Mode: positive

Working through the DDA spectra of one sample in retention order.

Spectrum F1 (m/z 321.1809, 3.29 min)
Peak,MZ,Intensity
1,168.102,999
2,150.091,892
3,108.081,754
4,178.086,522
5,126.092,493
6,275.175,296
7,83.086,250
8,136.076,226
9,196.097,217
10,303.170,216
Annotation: Ion formula C17H25N2O4+; adduct and structure open. Estimated probability 1.00.
Fragment ions: 83.086 C6H11+; 108.081 C7H10N+; 126.092 C7H12NO+; 136.076 C8H10NO+; 150.091 C9H12NO+; 168.102 C9H14NO2+; 178.086 C10H12NO2+; 196.097 C10H14NO3+; 275.175 C16H23N2O2+ loss of CH2O2; 303.170 C17H23N2O3+ loss of H2O

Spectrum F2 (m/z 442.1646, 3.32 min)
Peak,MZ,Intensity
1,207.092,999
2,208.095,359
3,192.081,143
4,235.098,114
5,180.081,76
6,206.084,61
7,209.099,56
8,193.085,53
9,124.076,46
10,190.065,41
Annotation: No confident match or formula.

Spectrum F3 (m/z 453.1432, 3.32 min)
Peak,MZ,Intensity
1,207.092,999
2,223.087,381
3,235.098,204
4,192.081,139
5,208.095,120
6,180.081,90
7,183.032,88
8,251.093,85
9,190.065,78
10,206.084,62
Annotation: C22H22ClN6O3+; most likely C22H21ClN6O3 as [M+H]+. No structure assigned. Estimated probability 0.93.
Fragment ions: 180.081 C13H10N+; 183.032 C8H8ClN2O+; 190.065 C14H8N+; 192.081 C14H10N+; 207.092 C14H11N2+; 223.087 C14H11N2O+; 235.098 C14H11N4+; 251.093 C14H11N4O+

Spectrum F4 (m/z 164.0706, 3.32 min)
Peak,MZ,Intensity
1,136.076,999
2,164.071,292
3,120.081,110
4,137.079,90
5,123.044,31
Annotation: Ion formula C9H10NO2+; adduct and structure open. Estimated probability 0.95.
Fragment ions: 120.081 C8H10N+ loss of CO2; 136.076 C8H10NO+ loss of CO; 164.071 C9H10NO2+ precursor

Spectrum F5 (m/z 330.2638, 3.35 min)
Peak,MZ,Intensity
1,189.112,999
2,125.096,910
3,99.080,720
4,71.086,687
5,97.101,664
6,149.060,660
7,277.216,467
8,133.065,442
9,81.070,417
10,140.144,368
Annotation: Ion formula C18H36NO4+; adduct and structure open. Estimated probability 1.00.
Fragment ions: 71.086 C5H11+; 81.070 C6H9+; 97.101 C7H13+; 99.080 C6H11O+; 125.096 C8H13O+; 133.065 C9H9O+; 149.060 C9H9O2+; 189.112 C9H17O4+; 277.216 C18H29O2+ loss of 2 H2O + NH3

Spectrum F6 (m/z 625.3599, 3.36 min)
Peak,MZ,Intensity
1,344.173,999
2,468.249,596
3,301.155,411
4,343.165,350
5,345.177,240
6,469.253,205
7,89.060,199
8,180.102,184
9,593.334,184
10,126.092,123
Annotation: C34H49N4O7+; most likely C34H48N4O7 as [M+H]+. No structure assigned. Estimated probability 0.95.
Fragment ions: 126.092 C7H12NO+; 180.102 C10H14NO2+; 301.155 C17H21N2O3+; 343.165 C19H23N2O4+; 344.173 C19H24N2O4+•; 468.249 C26H34N3O5+; 593.334 C33H45N4O6+ loss of CH4O

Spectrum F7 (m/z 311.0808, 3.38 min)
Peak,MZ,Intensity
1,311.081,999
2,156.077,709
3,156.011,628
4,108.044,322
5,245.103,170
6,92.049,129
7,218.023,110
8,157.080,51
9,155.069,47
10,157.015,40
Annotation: Level 2: Sulfadimethoxine | C12H14N4O4S | [M+H]+ | COc1cc(NS(=O)(=O)c2ccc(N)cc2)nc(OC)n1 Could also be Sulfadoxine (COc1ncnc(NS(=O)(=O)c2ccc(N)cc2)c1OC).
Fragment ions: 92.049 C6H6N+; 108.044 C6H6NO+; 156.011 C6H6NO2S+; 156.077 C6H10N3O2+; 218.023 C6H8N3O4S+ loss of C6H7N; 245.103 C12H13N4O2+ loss of H2O2S; 311.081 C12H15N4O4S+ precursor

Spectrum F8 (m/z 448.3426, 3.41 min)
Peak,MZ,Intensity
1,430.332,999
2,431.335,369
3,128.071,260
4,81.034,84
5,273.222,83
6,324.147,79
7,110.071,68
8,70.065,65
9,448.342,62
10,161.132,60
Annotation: Ion formula C27H46NO4+; adduct and structure open. Class: Steroids and steroid derivatives. Estimated probability 1.00.
Fragment ions: 70.065 C4H8N+; 81.034 C5H5O+; 128.071 C6H10NO2+; 161.132 C12H17+; 273.222 C19H29O+; 430.332 C27H44NO3+ loss of H2O; 448.342 C27H46NO4+ precursor

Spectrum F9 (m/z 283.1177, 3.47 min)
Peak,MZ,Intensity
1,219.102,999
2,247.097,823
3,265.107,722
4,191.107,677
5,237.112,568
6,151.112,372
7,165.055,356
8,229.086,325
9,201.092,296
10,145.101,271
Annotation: C14H19O6+ fits the precursor and fragments; [M+H]+ of C14H18O6. Structure not assigned.
Fragment ions: 145.101 C11H13+; 151.112 C10H15O+; 165.055 C9H9O3+; 191.107 C12H15O2+ loss of C2H4O4; 201.092 C13H13O2+ loss of CH6O4; 219.102 C13H15O3+ loss of CH2O2 + H2O; 229.086 C14H13O3+ loss of 3 H2O; 237.112 C13H17O4+ loss of CH2O2; 247.097 C14H15O4+ loss of 2 H2O; 265.107 C14H17O5+ loss of H2O

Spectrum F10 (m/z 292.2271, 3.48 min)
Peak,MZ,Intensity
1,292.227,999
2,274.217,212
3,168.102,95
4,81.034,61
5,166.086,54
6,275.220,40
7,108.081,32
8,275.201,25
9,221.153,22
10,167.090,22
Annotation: C18H30NO2+; most likely C18H29NO2 as [M+H]+. No structure assigned. Estimated probability 0.78.
Fragment ions: 81.034 C5H5O+; 108.081 C7H10N+; 166.086 C9H12NO2+; 168.102 C9H14NO2+; 221.153 C14H21O2+ loss of C4H9N; 274.217 C18H28NO+ loss of H2O; 275.201 C18H27O2+ loss of NH3; 292.227 C18H30NO2+ precursor

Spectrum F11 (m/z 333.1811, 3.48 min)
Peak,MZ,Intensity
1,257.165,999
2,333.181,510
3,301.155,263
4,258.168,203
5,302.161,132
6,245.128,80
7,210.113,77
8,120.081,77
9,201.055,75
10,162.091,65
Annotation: C18H25N2O4+; most likely C18H24N2O4 as [M+H]+. No structure assigned. Estimated probability 0.95.
Fragment ions: 120.081 C8H10N+; 162.091 C10H12NO+; 201.055 C12H9O3+; 210.113 C11H16NO3+; 245.128 C14H17N2O2+ loss of C4H8O2; 257.165 C16H21N2O+ loss of C2H4O3; 301.155 C17H21N2O3+ loss of CH4O; 333.181 C18H25N2O4+ precursor

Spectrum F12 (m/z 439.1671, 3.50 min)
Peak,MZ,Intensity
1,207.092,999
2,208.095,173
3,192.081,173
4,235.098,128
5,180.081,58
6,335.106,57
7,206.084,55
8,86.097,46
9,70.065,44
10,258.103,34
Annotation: Not annotated.

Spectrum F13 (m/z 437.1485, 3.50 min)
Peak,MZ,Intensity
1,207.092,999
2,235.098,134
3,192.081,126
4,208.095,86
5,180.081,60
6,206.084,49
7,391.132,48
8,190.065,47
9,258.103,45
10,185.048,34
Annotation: [M+H]+ of C22H21ClN6O2. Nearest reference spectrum Losartan carboxylic acid, CCCCc1nc(Cl)c(C(=O)O)n1Cc1ccc(-c2ccccc2-c2nn[nH]n2)cc1; the fit is partial, so an isomer is as likely.
Fragment ions: 180.081 C13H10N+; 185.048 C8H10ClN2O+; 190.065 C14H8N+; 192.081 C14H10N+; 207.092 C14H11N2+; 235.098 C14H11N4+; 258.103 C17H12N3+

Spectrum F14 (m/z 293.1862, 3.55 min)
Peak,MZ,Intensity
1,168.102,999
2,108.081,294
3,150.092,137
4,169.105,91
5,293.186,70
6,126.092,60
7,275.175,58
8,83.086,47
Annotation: Ion formula C16H25N2O3+; adduct and structure open. Possibly formed in the source. Estimated probability 0.98.
Fragment ions: 83.086 C6H11+; 108.081 C7H10N+; 126.092 C7H12NO+; 150.092 C9H12NO+; 168.102 C9H14NO2+; 275.175 C16H23N2O2+ loss of H2O; 293.186 C16H25N2O3+ precursor

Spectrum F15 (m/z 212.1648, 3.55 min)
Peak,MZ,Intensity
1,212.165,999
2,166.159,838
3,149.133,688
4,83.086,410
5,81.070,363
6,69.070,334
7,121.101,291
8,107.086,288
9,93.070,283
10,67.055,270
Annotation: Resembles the [M+H-H2O]+ spectrum of Dodecanedioic acid (O=C(O)CCCCCCCCCCC(=O)O, m/z 213.1485); the precursor differs by +HN -O. Ion formula C12H22NO2+. The scaffold is a hypothesis.
Fragment ions: 67.055 C5H7+; 69.070 C5H9+; 81.070 C6H9+; 83.086 C6H11+; 93.070 C7H9+; 107.086 C8H11+; 121.101 C9H13+ loss of C3H9NO2; 149.133 C11H17+ loss of CH5NO2; 166.159 C11H20N+ loss of CH2O2; 212.165 C12H22NO2+ precursor

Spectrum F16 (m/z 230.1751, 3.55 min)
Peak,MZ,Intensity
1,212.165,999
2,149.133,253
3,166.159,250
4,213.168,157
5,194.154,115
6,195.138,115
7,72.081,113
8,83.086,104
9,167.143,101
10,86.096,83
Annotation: C12H24NO3+; most likely C12H23NO3 as [M+H]+. No structure assigned. Class: Fatty Acyls. Estimated probability 0.96.
Ranked candidates for C12H23NO3 [M+H]+: 12-amino-12-oxododecanoic acid, NC(=O)CCCCCCCCCCC(=O)O (in silico) (21%); other (79%)
Fragment ions: 72.081 C4H10N+; 83.086 C6H11+; 86.096 C5H12N+; 149.133 C11H17+ loss of CH7NO3; 166.159 C11H20N+ loss of CH2O2 + H2O; 167.143 C11H19O+ loss of CH5NO2; 194.154 C12H20NO+ loss of 2 H2O; 195.138 C12H19O2+ loss of H2O + NH3; 212.165 C12H22NO2+ loss of H2O

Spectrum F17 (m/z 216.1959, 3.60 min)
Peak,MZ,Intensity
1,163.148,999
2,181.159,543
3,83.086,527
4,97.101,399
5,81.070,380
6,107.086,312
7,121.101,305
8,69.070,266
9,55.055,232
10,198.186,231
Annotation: Ion formula C12H26NO2+; adduct and structure open. Class: Fatty Acyls. Estimated probability 1.00.
Fragment ions: 55.055 C4H7+; 69.070 C5H9+; 81.070 C6H9+; 83.086 C6H11+; 97.101 C7H13+; 107.086 C8H11+; 121.101 C9H13+ loss of C3H13NO2; 163.148 C12H19+ loss of 2 H2O + NH3; 181.159 C12H21O+ loss of H2O + NH3; 198.186 C12H24NO+ loss of H2O

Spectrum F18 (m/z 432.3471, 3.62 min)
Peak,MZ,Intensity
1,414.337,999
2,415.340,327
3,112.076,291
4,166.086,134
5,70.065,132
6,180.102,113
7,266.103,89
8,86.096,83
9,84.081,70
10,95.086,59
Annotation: C27H46NO3+; most likely C27H45NO3 as [M+H]+. No structure assigned. Estimated probability 0.94.
Fragment ions: 70.065 C4H8N+; 84.081 C5H10N+; 86.096 C5H12N+; 95.086 C7H11+; 112.076 C6H10NO+; 166.086 C9H12NO2+; 180.102 C10H14NO2+; 414.337 C27H44NO2+ loss of H2O

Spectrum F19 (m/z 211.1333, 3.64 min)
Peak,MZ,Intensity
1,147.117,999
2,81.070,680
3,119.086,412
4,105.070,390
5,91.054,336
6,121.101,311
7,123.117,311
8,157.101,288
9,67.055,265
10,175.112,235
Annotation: Ion formula C12H19O3+; adduct and structure open. Estimated probability 1.00.
Fragment ions: 67.055 C5H7+; 81.070 C6H9+; 91.054 C7H7+; 105.070 C8H9+; 119.086 C9H11+ loss of C3H8O3; 121.101 C9H13+ loss of C3H6O3; 123.117 C9H15+ loss of C3H4O3; 147.117 C11H15+ loss of CH2O2 + H2O; 157.101 C12H13+ loss of 3 H2O; 175.112 C12H15O+ loss of 2 H2O

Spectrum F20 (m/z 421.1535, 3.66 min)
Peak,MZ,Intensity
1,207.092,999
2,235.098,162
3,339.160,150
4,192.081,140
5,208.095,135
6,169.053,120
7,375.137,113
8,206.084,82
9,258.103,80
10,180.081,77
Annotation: Putatively Losartan Carboxaldehyde (C22H21ClN6O, [M+H]+): c1(-c2nn[nH]n2)ccccc1-c1ccc(Cn2c(CCCC)nc(Cl)c2C=O)cc1 No standard was run, so an isomer is possible.
Fragment ions: 169.053 C8H10ClN2+; 180.081 C13H10N+; 192.081 C14H10N+; 207.092 C14H11N2+; 235.098 C14H11N4+; 258.103 C17H12N3+; 339.160 C22H19N4+ loss of H3ClN2O

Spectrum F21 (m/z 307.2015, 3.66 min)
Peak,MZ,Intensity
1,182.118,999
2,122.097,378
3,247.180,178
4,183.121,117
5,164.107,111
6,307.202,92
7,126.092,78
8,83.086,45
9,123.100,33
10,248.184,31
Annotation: Tentative composition C17H27N2O3+. Estimated probability 0.51.
Fragment ions: 83.086 C6H11+; 122.097 C8H12N+; 126.092 C7H12NO+; 164.107 C10H14NO+; 182.118 C10H16NO2+; 247.180 C15H23N2O+ loss of C2H4O2; 307.202 C17H27N2O3+ precursor

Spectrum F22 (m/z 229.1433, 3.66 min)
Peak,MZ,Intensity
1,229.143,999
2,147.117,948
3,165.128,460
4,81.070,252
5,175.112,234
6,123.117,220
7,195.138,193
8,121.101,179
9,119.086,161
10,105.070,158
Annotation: C12H20O4, [M+H]+: FA 12:2;O2 or an isomer (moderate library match).
Fragment ions: 81.070 C6H9+; 105.070 C8H9+; 119.086 C9H11+; 121.101 C9H13+; 123.117 C9H15+; 147.117 C11H15+ loss of CH6O4; 165.128 C11H17O+ loss of CH2O2 + H2O; 175.112 C12H15O+ loss of 3 H2O; 229.143 C12H21O4+ precursor

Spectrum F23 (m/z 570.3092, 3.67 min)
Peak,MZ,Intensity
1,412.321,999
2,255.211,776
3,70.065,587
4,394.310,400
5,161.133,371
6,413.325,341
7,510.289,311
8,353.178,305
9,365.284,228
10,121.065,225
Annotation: C29H48NO8S+; most likely C29H47NO8S as [M+H]+. No structure assigned. Estimated probability 0.92.
Fragment ions: 70.065 C4H8N+; 121.065 C8H9O+; 161.133 C12H17+; 255.211 C19H27+; 353.178 C19H29O4S+; 365.284 C26H37O+; 394.310 C27H40NO+; 412.321 C27H42NO2+; 510.289 C27H44NO6S+ loss of C2H4O2

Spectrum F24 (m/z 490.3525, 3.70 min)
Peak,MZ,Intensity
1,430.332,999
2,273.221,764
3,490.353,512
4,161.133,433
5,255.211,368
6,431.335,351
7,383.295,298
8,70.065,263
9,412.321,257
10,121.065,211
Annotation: Ion formula C29H48NO5+; adduct and structure open. Estimated probability 1.00.
Fragment ions: 70.065 C4H8N+; 121.065 C8H9O+; 161.133 C12H17+; 255.211 C19H27+; 273.221 C19H29O+; 383.295 C26H39O2+; 412.321 C27H42NO2+ loss of C2H6O3; 430.332 C27H44NO3+ loss of C2H4O2; 490.353 C29H48NO5+ precursor

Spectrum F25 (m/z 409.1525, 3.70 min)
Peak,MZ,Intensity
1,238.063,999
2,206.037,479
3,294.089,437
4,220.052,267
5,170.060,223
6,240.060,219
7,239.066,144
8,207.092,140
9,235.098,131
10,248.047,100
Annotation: [M+H]+ of C20H25ClN2O5: amlodipine, CCOC(=O)C1=C(COCCN)NC(C)=C(C(=O)OC)C1c1ccccc1Cl. Estimated probability 0.99.
Ranked candidates for C20H25ClN2O5 [M+H]+: amlodipine, CCOC(=O)C1=C(COCCN)NC(C)=C(C(=O)OC)C1c1ccccc1Cl (99%); other (1%)
Fragment ions: 170.060 C11H8NO+; 206.037 C11H9ClNO+; 207.092 C14H11N2+; 220.052 C12H11ClNO+; 238.063 C12H13ClNO2+; 248.047 C13H11ClNO2+; 294.089 C15H17ClNO3+

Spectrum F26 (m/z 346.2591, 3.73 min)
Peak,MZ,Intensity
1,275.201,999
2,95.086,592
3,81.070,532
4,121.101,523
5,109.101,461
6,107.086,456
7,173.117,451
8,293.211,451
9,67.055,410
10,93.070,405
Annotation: C18H36NO5+; most likely C18H32O5 as [M+NH4]+. No structure assigned. Estimated probability 0.94.
Fragment ions: 67.055 C5H7+; 81.070 C6H9+; 93.070 C7H9+; 95.086 C7H11+; 107.086 C8H11+; 109.101 C8H13+; 121.101 C9H13+; 173.117 C9H17O3+; 275.201 C18H27O2+ loss of H9NO3; 293.211 C18H29O3+ loss of 2 H2O + NH3

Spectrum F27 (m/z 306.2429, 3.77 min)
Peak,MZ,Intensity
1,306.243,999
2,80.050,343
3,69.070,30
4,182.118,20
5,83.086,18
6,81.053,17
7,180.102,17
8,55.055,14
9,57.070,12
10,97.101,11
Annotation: Ion formula C19H32NO2+; adduct and structure open. Estimated probability 1.00.
Fragment ions: 69.070 C5H9+; 80.050 C5H6N+; 83.086 C6H11+; 180.102 C10H14NO2+; 182.118 C10H16NO2+; 306.243 C19H32NO2+ precursor

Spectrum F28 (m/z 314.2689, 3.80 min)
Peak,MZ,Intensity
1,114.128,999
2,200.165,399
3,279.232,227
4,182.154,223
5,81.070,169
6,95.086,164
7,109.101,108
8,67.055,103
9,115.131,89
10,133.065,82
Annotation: Ion formula C18H36NO3+; adduct and structure open. Estimated probability 1.00.
Fragment ions: 67.055 C5H7+; 81.070 C6H9+; 95.086 C7H11+; 109.101 C8H13+; 114.128 C7H16N+; 133.065 C9H9O+; 182.154 C11H20NO+; 200.165 C11H22NO2+; 279.232 C18H31O2+ loss of H2O + NH3

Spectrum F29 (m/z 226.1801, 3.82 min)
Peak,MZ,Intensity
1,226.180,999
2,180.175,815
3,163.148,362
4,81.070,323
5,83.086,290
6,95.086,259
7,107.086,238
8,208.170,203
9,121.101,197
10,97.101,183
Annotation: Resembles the [M+H-H2O]+ spectrum of FA 13:1;O2 (m/z 227.1642); the precursor differs by +HN -O. Ion formula C13H24NO2+. Suggests O replaced by NH (such as acid to amide). The scaffold is a hypothesis.
Fragment ions: 81.070 C6H9+; 83.086 C6H11+; 95.086 C7H11+; 97.101 C7H13+; 107.086 C8H11+; 121.101 C9H13+; 163.148 C12H19+ loss of CH5NO2; 180.175 C12H22N+ loss of CH2O2; 226.180 C13H24NO2+ precursor

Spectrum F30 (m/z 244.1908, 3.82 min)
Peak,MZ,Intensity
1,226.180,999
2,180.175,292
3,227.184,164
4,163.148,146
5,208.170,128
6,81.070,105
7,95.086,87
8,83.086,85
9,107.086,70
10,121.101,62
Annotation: C13H26NO3+; most likely C13H25NO3 as [M+H]+. No structure assigned. Class: Fatty Acyls. Estimated probability 0.98.
Ranked candidates for C13H25NO3 [M+H]+: 13-amino-13-oxotridecanoic acid, NC(=O)CCCCCCCCCCCC(=O)O (in silico) (21%); other (79%)
Fragment ions: 81.070 C6H9+; 83.086 C6H11+; 95.086 C7H11+; 107.086 C8H11+; 121.101 C9H13+; 163.148 C12H19+ loss of CH7NO3; 180.175 C12H22N+ loss of CH2O2 + H2O; 208.170 C13H22NO+ loss of 2 H2O; 226.180 C13H24NO2+ loss of H2O

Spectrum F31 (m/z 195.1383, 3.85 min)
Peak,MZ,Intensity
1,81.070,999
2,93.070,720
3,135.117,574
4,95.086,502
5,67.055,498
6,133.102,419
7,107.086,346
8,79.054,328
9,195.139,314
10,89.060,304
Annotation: Ion formula C12H19O2+; adduct and structure open. Estimated probability 1.00.
Fragment ions: 67.055 C5H7+; 79.054 C6H7+; 81.070 C6H9+; 93.070 C7H9+; 95.086 C7H11+; 107.086 C8H11+ loss of C4H8O2; 133.102 C10H13+ loss of C2H6O2; 135.117 C10H15+ loss of C2H4O2; 195.139 C12H19O2+ precursor

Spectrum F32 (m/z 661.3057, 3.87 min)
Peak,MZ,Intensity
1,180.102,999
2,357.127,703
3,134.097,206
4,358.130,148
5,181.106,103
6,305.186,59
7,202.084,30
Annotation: No confident match or formula.

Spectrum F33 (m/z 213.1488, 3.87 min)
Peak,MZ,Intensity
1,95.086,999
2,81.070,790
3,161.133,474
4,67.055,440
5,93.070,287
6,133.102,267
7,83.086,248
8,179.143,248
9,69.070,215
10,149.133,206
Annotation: Ion formula C12H21O3+; adduct and structure open. Estimated probability 1.00.
Fragment ions: 67.055 C5H7+; 69.070 C5H9+; 81.070 C6H9+; 83.086 C6H11+; 93.070 C7H9+; 95.086 C7H11+; 133.102 C10H13+ loss of C2H8O3; 149.133 C11H17+ loss of CH2O2 + H2O

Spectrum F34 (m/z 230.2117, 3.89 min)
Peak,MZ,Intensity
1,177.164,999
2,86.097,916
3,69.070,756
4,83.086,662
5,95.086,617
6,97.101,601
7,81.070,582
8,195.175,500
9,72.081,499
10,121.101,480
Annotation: Ion formula C13H28NO2+; adduct and structure open. Estimated probability 0.99.
Fragment ions: 69.070 C5H9+; 72.081 C4H10N+; 81.070 C6H9+; 83.086 C6H11+; 86.097 C5H12N+; 95.086 C7H11+; 97.101 C7H13+; 121.101 C9H13+; 177.164 C13H21+ loss of 2 H2O + NH3; 195.175 C13H23O+ loss of H2O + NH3

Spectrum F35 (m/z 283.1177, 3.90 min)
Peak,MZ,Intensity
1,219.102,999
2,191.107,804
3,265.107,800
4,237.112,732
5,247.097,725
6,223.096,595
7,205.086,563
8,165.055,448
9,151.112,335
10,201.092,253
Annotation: C14H19O6+; most likely C14H18O6 as [M+H]+. No structure assigned. Estimated probability 0.94.
Fragment ions: 151.112 C10H15O+; 165.055 C9H9O3+; 191.107 C12H15O2+ loss of C2H4O4; 201.092 C13H13O2+ loss of CH6O4; 205.086 C12H13O3+ loss of C2H6O3; 219.102 C13H15O3+ loss of CH2O2 + H2O; 223.096 C12H15O4+ loss of C2H4O2; 237.112 C13H17O4+ loss of CH2O2; 247.097 C14H15O4+ loss of 2 H2O; 265.107 C14H17O5+ loss of H2O

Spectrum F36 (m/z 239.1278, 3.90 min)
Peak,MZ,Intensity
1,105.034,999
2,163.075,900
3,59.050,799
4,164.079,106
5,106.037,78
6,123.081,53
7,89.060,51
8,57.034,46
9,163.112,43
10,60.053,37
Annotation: C13H19O4+; most likely C13H18O4 as [M+H]+. No structure assigned. Estimated probability 0.98.
Ranked candidates for C13H18O4 [M+H]+: 1-(2-hydroxypropoxy)propan-2-yl benzoate, CC(O)COCC(C)OC(=O)c1ccccc1 (10%); other (90%)
Fragment ions: 57.034 C3H5O+; 59.050 C3H7O+; 89.060 C4H9O2+; 105.034 C7H5O+; 123.081 C8H11O+; 163.075 C10H11O2+ loss of C3H8O2; 163.112 C11H15O+ loss of C2H4O3

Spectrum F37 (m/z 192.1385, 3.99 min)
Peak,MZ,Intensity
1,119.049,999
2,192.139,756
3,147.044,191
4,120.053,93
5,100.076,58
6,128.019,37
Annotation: Ion formula C12H18NO+; adduct and structure open. Class: Benzene and substituted derivatives. Estimated probability 1.00.
Fragment ions: 100.076 C5H10NO+ loss of C7H8; 119.049 C8H7O+ loss of C4H11N; 192.139 C12H18NO+ precursor

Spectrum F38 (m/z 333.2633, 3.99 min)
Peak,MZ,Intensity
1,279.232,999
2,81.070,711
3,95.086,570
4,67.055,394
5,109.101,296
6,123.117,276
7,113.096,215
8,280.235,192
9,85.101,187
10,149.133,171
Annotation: C18H37O5+; most likely C18H36O5 as [M+H]+. No structure assigned. Class: Fatty Acyls. Estimated probability 0.99.
Ranked candidates for C18H36O5 [M+H]+: CCCCCC(O)C(O)CC(O)CCCCCCCCC(=O)O (in silico) (5%); 9,10,13-trihydroxystearic acid, CCCCCC(O)CCC(O)C(O)CCCCCCCC(=O)O (4%); 9,12,13-trihydroxyoctadecanoic acid, CCCCCC(O)C(O)CCC(O)CCCCCCCC(=O)O (in silico) (3%); other (88%)
Fragment ions: 67.055 C5H7+; 81.070 C6H9+; 85.101 C6H13+; 95.086 C7H11+; 109.101 C8H13+; 113.096 C7H13O+; 123.117 C9H15+; 149.133 C11H17+; 279.232 C18H31O2+ loss of 3 H2O
